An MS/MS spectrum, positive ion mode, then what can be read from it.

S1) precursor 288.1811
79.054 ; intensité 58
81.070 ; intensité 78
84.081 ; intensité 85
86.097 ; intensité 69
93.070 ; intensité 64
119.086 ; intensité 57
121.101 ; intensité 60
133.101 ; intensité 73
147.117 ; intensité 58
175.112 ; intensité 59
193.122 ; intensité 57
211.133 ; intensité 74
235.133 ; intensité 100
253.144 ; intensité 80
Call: The ion is C14H26NO5+. RT 2.6 min.
Peak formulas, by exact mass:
253.144 = C14H21O4+ (H2O + NH3 lost)
235.133 = C14H19O3+ (2 H2O + NH3 lost)
211.133 = C12H19O3+ (C2H7NO2 lost)
193.122 = C12H17O2+ (C2H9NO3 lost)
175.112 = C12H15O+
147.117 = C11H15+
133.101 = C10H13+
119.086 = C9H11+
93.070 = C7H9+
81.070 = C6H9+
79.054 = C6H7+

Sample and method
Source: Mus musculus
Instrument: Q Exactive
Sample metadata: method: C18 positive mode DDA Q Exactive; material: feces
Data set: Maternal Infant Mouse Antibiotics
Repository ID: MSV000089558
